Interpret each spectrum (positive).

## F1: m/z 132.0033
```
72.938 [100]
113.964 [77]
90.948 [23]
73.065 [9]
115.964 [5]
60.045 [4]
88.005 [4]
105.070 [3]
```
No annotation. Retention 23 s.

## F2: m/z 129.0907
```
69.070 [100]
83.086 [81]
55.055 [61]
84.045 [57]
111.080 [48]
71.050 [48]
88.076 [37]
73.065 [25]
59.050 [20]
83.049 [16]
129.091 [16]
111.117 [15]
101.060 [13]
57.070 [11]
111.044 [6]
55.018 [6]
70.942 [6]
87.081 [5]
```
Likely formula C7H12O2 ([M+H]+, ion C7H13O2+). Retention 109 s.
Peaks:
55.018 C3H3O+ loss of C4H10O
55.055 C4H7+ loss of C3H6O2
57.070 C4H9+ loss of C3H4O2
59.050 C3H7O+ loss of C4H6O
69.070 C5H9+ loss of C2H4O2
71.050 C4H7O+ loss of C3H6O
73.065 C4H9O+ loss of C3H4O
83.049 C5H7O+ loss of C2H6O
83.086 C6H11+ loss of CH2O2
87.081 C5H11O+ loss of C2H2O
101.060 C5H9O2+ loss of C2H4
111.080 C7H11O+ loss of H2O
129.091 C7H13O2+ (precursor)

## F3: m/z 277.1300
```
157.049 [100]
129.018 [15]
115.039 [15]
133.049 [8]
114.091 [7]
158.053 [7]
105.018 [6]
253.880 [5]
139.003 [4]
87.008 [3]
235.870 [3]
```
Best structure, with high confidence: Triethyl citrate, CCOC(=O)CC(O)(CC(=O)OCC)C(=O)OCC (C12H20O7, [M+H]+). Retention 10 s.
Possible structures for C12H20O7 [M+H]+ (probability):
Triethyl citrate, CCOC(=O)CC(O)(CC(=O)OCC)C(=O)OCC: 0.93
something else: 0.07
Peaks:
105.018 C3H5O4+
115.039 C5H7O3+
129.018 C5H5O4+
133.049 C5H9O4+
157.049 C7H9O4+

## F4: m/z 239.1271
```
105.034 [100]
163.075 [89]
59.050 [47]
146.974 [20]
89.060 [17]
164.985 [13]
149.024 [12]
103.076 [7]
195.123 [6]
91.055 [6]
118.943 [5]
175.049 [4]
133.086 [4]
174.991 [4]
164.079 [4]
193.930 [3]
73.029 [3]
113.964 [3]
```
Likely formula C13H18O4 ([M+H]+, ion C13H19O4+). Retention 116 s.
Possible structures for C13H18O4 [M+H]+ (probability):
2-[2-(2-methoxyethoxy)ethoxy]-1-phenylethanone, COCCOCCOCC(=O)c1ccccc1: 0.14
1-(2-hydroxypropoxy)propan-2-yl benzoate, CC(O)COCC(C)OC(=O)c1ccccc1: 0.09
something else: 0.77
Peaks:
59.050 C3H7O+
89.060 C4H9O2+
91.055 C7H7+
103.076 C5H11O2+
105.034 C7H5O+
133.086 C6H13O3+
163.075 C10H11O2+ loss of C3H8O2

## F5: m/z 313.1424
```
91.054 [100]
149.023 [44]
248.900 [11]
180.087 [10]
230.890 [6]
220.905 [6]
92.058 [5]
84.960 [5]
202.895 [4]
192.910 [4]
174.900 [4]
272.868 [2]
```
Benzyl butyl phthalate, CCCCOC(=O)c1ccccc1C(=O)OCc1ccccc1 or a close isomer (C19H20O4, [M+H]+). Retention 80 s.
Possible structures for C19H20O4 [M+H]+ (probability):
Benzyl butyl phthalate, CCCCOC(=O)c1ccccc1C(=O)OCc1ccccc1: 0.47
something else: 0.53
Peaks:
91.054 C7H7+
149.023 C8H5O3+

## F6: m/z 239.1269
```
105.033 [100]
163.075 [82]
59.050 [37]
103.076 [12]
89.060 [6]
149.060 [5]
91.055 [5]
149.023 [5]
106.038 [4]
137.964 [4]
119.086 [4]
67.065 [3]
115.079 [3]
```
Likely formula C13H18O4 ([M+H]+, ion C13H19O4+). Retention 60 s.
Possible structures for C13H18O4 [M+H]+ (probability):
2-[2-(2-methoxyethoxy)ethoxy]-1-phenylethanone, COCCOCCOCC(=O)c1ccccc1: 0.14
1-(2-hydroxypropoxy)propan-2-yl benzoate, CC(O)COCC(C)OC(=O)c1ccccc1: 0.09
something else: 0.77
Peaks:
59.050 C3H7O+
89.060 C4H9O2+
91.055 C7H7+
103.076 C5H11O2+
105.033 C7H5O+
149.060 C9H9O2+ loss of C4H10O2
163.075 C10H11O2+ loss of C3H8O2

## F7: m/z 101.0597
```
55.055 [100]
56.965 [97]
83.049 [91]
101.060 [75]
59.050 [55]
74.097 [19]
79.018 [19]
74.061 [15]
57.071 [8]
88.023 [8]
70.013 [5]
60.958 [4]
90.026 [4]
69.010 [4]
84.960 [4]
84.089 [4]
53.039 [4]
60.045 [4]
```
Likely formula C5H8O2 ([M+H]+, ion C5H9O2+). Retention 95 s.
Possible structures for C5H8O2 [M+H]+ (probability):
Acetylacetone, CC(=O)CC(C)=O: 0.35
4-Oxopentanal, CC(=O)CCC=O: 0.10
Glutaraldehyde, O=CCCCC=O: 0.09
something else: 0.46
Peaks:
55.055 C4H7+ loss of CH2O2
57.071 C4H9+ loss of CO2
59.050 C3H7O+ loss of C2H2O
83.049 C5H7O+ loss of H2O
101.060 C5H9O2+ (precursor)

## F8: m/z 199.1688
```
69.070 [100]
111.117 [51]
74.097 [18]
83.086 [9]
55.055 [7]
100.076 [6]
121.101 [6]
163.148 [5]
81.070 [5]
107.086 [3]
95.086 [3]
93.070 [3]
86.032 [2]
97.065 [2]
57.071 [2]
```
Ion formula C12H23O2+; adduct and structure open. Retention 116 s.
Peaks:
55.055 C4H7+
69.070 C5H9+
81.070 C6H9+
83.086 C6H11+
111.117 C8H15+ loss of C4H8O2
121.101 C9H13+ loss of C3H10O2
163.148 C12H19+ loss of 2 H2O

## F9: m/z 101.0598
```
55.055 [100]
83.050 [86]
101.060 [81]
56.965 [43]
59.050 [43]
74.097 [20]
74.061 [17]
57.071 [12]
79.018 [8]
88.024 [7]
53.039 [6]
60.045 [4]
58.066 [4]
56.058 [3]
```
Likely formula C5H8O2 ([M+H]+, ion C5H9O2+). Retention 117 s.
Possible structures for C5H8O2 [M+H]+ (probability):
Acetylacetone, CC(=O)CC(C)=O: 0.35
4-Oxopentanal, CC(=O)CCC=O: 0.10
Glutaraldehyde, O=CCCCC=O: 0.09
something else: 0.46
Peaks:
53.039 C4H5+ loss of CH4O2
55.055 C4H7+ loss of CH2O2
57.071 C4H9+ loss of CO2
59.050 C3H7O+ loss of C2H2O
83.050 C5H7O+ loss of H2O
101.060 C5H9O2+ (precursor)

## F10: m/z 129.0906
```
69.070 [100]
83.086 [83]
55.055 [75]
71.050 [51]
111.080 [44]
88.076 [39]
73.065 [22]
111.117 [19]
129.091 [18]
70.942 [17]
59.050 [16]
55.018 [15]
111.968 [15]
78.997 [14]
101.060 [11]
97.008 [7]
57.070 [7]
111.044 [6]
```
Likely formula C7H12O2 ([M+H]+, ion C7H13O2+). Retention 5 s.
Peaks:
55.018 C3H3O+ loss of C4H10O
55.055 C4H7+ loss of C3H6O2
57.070 C4H9+ loss of C3H4O2
59.050 C3H7O+ loss of C4H6O
69.070 C5H9+ loss of C2H4O2
71.050 C4H7O+ loss of C3H6O
73.065 C4H9O+ loss of C3H4O
83.086 C6H11+ loss of CH2O2
101.060 C5H9O2+ loss of C2H4
111.080 C7H11O+ loss of H2O
129.091 C7H13O2+ (precursor)

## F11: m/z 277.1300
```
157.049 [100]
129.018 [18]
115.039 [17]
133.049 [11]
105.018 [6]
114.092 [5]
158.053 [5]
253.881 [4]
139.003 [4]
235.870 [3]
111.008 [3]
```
Best structure, with high confidence: Triethyl citrate, CCOC(=O)CC(O)(CC(=O)OCC)C(=O)OCC (C12H20O7, [M+H]+). Likely class: Carboxylic acids and derivatives. Retention 31 s.
Possible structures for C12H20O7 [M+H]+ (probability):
Triethyl citrate, CCOC(=O)CC(O)(CC(=O)OCC)C(=O)OCC: 0.93
something else: 0.07
Peaks:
105.018 C3H5O4+
115.039 C5H7O3+
129.018 C5H5O4+
133.049 C5H9O4+
157.049 C7H9O4+

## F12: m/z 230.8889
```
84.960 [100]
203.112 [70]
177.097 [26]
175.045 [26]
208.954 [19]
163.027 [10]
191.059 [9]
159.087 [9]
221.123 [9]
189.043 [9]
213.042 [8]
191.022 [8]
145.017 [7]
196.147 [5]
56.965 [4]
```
Not annotated. Retention 74 s.

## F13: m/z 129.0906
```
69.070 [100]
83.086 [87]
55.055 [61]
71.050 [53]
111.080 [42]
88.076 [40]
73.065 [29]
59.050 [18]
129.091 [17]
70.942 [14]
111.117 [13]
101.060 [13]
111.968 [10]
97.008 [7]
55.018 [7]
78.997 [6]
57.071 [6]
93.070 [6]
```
Likely formula C7H12O2 ([M+H]+, ion C7H13O2+). Retention 45 s.
Peaks:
55.018 C3H3O+ loss of C4H10O
55.055 C4H7+ loss of C3H6O2
57.071 C4H9+ loss of C3H4O2
59.050 C3H7O+ loss of C4H6O
69.070 C5H9+ loss of C2H4O2
71.050 C4H7O+ loss of C3H6O
73.065 C4H9O+ loss of C3H4O
83.086 C6H11+ loss of CH2O2
93.070 C7H9+ loss of 2 H2O
101.060 C5H9O2+ loss of C2H4
111.080 C7H11O+ loss of H2O
129.091 C7H13O2+ (precursor)

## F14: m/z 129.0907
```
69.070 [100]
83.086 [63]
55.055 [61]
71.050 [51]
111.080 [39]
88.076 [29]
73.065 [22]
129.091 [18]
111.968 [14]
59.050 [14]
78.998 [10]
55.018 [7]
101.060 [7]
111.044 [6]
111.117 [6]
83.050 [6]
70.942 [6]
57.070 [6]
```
Likely formula C7H12O2 ([M+H]+, ion C7H13O2+). Retention 33 s.
Peaks:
55.018 C3H3O+ loss of C4H10O
55.055 C4H7+ loss of C3H6O2
57.070 C4H9+ loss of C3H4O2
59.050 C3H7O+ loss of C4H6O
69.070 C5H9+ loss of C2H4O2
71.050 C4H7O+ loss of C3H6O
73.065 C4H9O+ loss of C3H4O
83.050 C5H7O+ loss of C2H6O
83.086 C6H11+ loss of CH2O2
101.060 C5H9O2+ loss of C2H4
111.080 C7H11O+ loss of H2O
129.091 C7H13O2+ (precursor)

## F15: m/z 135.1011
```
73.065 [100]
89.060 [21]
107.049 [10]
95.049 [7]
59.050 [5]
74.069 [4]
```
Ion formula C6H15O3+; adduct and structure open. Likely class: Organooxygen compounds. May be an in-source fragment. Retention 33 s.
Peaks:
59.050 C3H7O+ loss of C3H8O2
73.065 C4H9O+ loss of C2H6O2
89.060 C4H9O2+ loss of C2H6O

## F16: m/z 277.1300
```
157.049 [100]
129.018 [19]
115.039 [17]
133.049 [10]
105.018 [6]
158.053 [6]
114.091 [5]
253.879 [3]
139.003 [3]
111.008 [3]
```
Best structure, with high confidence: Triethyl citrate, CCOC(=O)CC(O)(CC(=O)OCC)C(=O)OCC (C12H20O7, [M+H]+). Retention 43 s.
Possible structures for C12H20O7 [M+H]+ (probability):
Triethyl citrate, CCOC(=O)CC(O)(CC(=O)OCC)C(=O)OCC: 0.94
something else: 0.06
Peaks:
105.018 C3H5O4+
115.039 C5H7O3+
129.018 C5H5O4+
133.049 C5H9O4+
157.049 C7H9O4+

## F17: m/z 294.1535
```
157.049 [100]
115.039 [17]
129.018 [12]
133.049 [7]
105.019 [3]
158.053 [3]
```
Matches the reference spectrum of Triethyl citrate. Formula C12H20O7, ion [M+NH4]+, structure CCOC(=O)CC(O)(CC(=O)OCC)C(=O)OCC. Retention 59 s.
Peaks:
105.019 C3H5O4+
115.039 C5H7O3+
129.018 C5H5O4+
133.049 C5H9O4+
157.049 C7H9O4+

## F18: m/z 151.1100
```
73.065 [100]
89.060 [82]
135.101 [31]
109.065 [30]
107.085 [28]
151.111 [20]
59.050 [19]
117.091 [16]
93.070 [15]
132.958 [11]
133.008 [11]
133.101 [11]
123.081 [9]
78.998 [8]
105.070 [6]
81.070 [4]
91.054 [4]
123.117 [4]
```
Ion formula C10H15O+; adduct and structure open. Retention 15 s.
Peaks:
59.050 C3H7O+ loss of C7H8
73.065 C4H9O+ loss of C6H6
81.070 C6H9+ loss of C4H6O
91.054 C7H7+ loss of C3H8O
93.070 C7H9+ loss of C3H6O
105.070 C8H9+ loss of C2H6O
107.085 C8H11+ loss of C2H4O
109.065 C7H9O+ loss of C3H6
123.081 C8H11O+ loss of C2H4
123.117 C9H15+ loss of CO
133.101 C10H13+ loss of H2O
151.111 C10H15O+ (precursor)

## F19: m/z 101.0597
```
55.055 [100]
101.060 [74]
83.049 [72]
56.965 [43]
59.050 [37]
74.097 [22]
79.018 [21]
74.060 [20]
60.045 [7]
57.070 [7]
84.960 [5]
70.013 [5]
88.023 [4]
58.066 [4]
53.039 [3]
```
Likely formula C5H8O2 ([M+H]+, ion C5H9O2+). Retention 47 s.
Possible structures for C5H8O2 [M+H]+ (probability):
Acetylacetone, CC(=O)CC(C)=O: 0.19
4-Oxopentanal, CC(=O)CCC=O: 0.10
Glutaraldehyde, O=CCCCC=O: 0.09
something else: 0.62
Peaks:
55.055 C4H7+ loss of CH2O2
57.070 C4H9+ loss of CO2
59.050 C3H7O+ loss of C2H2O
83.049 C5H7O+ loss of H2O
101.060 C5H9O2+ (precursor)

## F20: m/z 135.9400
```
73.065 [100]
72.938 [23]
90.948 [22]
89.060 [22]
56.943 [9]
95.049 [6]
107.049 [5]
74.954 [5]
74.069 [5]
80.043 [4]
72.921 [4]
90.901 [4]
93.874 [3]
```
No annotation. Retention 51 s.

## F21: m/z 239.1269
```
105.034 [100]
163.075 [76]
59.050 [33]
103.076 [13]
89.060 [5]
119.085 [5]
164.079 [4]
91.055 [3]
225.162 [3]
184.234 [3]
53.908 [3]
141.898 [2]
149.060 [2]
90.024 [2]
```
Likely formula C13H18O4 ([M+H]+, ion C13H19O4+). Retention 43 s.
Possible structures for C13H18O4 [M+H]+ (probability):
2-[2-(2-methoxyethoxy)ethoxy]-1-phenylethanone, COCCOCCOCC(=O)c1ccccc1: 0.14
1-(2-hydroxypropoxy)propan-2-yl benzoate, CC(O)COCC(C)OC(=O)c1ccccc1: 0.09
something else: 0.77
Peaks:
59.050 C3H7O+
89.060 C4H9O2+
103.076 C5H11O2+
105.034 C7H5O+
119.085 C9H11+
163.075 C10H11O2+ loss of C3H8O2

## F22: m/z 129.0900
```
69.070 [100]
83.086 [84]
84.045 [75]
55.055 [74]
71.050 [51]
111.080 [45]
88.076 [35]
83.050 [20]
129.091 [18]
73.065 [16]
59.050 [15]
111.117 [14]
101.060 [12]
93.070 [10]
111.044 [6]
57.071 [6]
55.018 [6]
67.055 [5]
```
Likely formula C7H12O2 ([M+H]+, ion C7H13O2+). Retention 120 s.
Peaks:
55.018 C3H3O+ loss of C4H10O
55.055 C4H7+ loss of C3H6O2
57.071 C4H9+ loss of C3H4O2
59.050 C3H7O+ loss of C4H6O
67.055 C5H7+ loss of C2H6O2
69.070 C5H9+ loss of C2H4O2
71.050 C4H7O+ loss of C3H6O
73.065 C4H9O+ loss of C3H4O
83.050 C5H7O+ loss of C2H6O
83.086 C6H11+ loss of CH2O2
93.070 C7H9+ loss of 2 H2O
101.060 C5H9O2+ loss of C2H4
111.080 C7H11O+ loss of H2O
129.091 C7H13O2+ (precursor)

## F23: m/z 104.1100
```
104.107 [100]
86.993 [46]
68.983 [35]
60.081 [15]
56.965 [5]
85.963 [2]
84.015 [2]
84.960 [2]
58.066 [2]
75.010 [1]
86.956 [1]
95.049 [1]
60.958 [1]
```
No annotation. Retention 72 s.

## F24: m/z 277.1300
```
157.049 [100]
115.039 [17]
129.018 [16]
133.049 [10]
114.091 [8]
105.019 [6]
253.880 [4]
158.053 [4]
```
Best structure, with high confidence: Triethyl citrate, CCOC(=O)CC(O)(CC(=O)OCC)C(=O)OCC (C12H20O7, [M+H]+). Retention 54 s.
Possible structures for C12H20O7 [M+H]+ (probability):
Triethyl citrate, CCOC(=O)CC(O)(CC(=O)OCC)C(=O)OCC: 0.93
something else: 0.07
Peaks:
105.019 C3H5O4+
115.039 C5H7O3+
129.018 C5H5O4+
133.049 C5H9O4+
157.049 C7H9O4+

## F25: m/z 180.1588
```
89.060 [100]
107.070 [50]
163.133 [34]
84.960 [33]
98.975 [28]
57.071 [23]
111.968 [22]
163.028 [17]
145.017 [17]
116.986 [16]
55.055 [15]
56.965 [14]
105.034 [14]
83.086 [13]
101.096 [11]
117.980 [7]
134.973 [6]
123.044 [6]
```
Ion formula C8H22NO3+; adduct and structure open. Retention 83 s.
Peaks:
55.055 C4H7+
57.071 C4H9+
83.086 C6H11+ loss of C2H11NO3
89.060 C4H9O2+ loss of C4H13NO
101.096 C6H13O+ loss of C2H9NO2
107.070 C4H11O3+ loss of C4H11N
163.133 C8H19O3+ loss of NH3

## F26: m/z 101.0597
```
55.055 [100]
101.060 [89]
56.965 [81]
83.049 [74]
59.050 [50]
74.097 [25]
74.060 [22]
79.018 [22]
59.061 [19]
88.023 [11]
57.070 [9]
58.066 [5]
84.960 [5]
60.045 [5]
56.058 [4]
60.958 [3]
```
Likely formula C5H8O2 ([M+H]+, ion C5H9O2+). Retention 14 s.
Possible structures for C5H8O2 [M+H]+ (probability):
Acetylacetone, CC(=O)CC(C)=O: 0.09
Gamma-Valerolactone, CC1CCC(=O)O1: 0.04
3,3-Dimethylacrylic acid, CC(C)=CC(=O)O: 0.04
Glutaraldehyde, O=CCCCC=O: 0.04
Tiglic acid, CC=C(C)C(=O)O: 0.03
something else: 0.76
Peaks:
55.055 C4H7+ loss of CH2O2
57.070 C4H9+ loss of CO2
59.050 C3H7O+ loss of C2H2O
83.049 C5H7O+ loss of H2O
101.060 C5H9O2+ (precursor)

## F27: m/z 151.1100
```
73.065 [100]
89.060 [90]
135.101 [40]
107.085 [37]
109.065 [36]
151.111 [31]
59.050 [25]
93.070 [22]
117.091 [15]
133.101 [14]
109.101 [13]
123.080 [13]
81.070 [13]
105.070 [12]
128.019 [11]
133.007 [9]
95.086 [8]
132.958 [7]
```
Ion formula C10H15O+; adduct and structure open. Retention 47 s.
Peaks:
59.050 C3H7O+ loss of C7H8
73.065 C4H9O+ loss of C6H6
81.070 C6H9+ loss of C4H6O
93.070 C7H9+ loss of C3H6O
95.086 C7H11+ loss of C3H4O
105.070 C8H9+ loss of C2H6O
107.085 C8H11+ loss of C2H4O
109.065 C7H9O+ loss of C3H6
109.101 C8H13+ loss of C2H2O
123.080 C8H11O+ loss of C2H4
133.101 C10H13+ loss of H2O
151.111 C10H15O+ (precursor)

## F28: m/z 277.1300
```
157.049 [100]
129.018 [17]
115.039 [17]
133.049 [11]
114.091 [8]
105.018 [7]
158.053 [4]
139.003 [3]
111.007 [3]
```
Best structure, with high confidence: Triethyl citrate, CCOC(=O)CC(O)(CC(=O)OCC)C(=O)OCC (C12H20O7, [M+H]+). Likely class: Carboxylic acids and derivatives. Retention 108 s.
Possible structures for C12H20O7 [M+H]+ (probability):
Triethyl citrate, CCOC(=O)CC(O)(CC(=O)OCC)C(=O)OCC: 0.94
something else: 0.06
Peaks:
105.018 C3H5O4+
115.039 C5H7O3+
129.018 C5H5O4+
133.049 C5H9O4+
157.049 C7H9O4+

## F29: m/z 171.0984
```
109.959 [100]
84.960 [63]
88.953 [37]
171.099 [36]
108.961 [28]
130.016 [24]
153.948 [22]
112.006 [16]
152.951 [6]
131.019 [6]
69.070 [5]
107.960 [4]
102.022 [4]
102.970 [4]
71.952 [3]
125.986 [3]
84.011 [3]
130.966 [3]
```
Unassigned. Retention 73 s.

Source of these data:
Organisms in the study include: Bacteria, Fungi
Acquired on: Q Exactive Plus
Preparation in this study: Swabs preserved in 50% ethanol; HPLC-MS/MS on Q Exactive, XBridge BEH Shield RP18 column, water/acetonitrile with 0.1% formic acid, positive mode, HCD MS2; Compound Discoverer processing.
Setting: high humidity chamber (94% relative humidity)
Material: building material coupon swab
Data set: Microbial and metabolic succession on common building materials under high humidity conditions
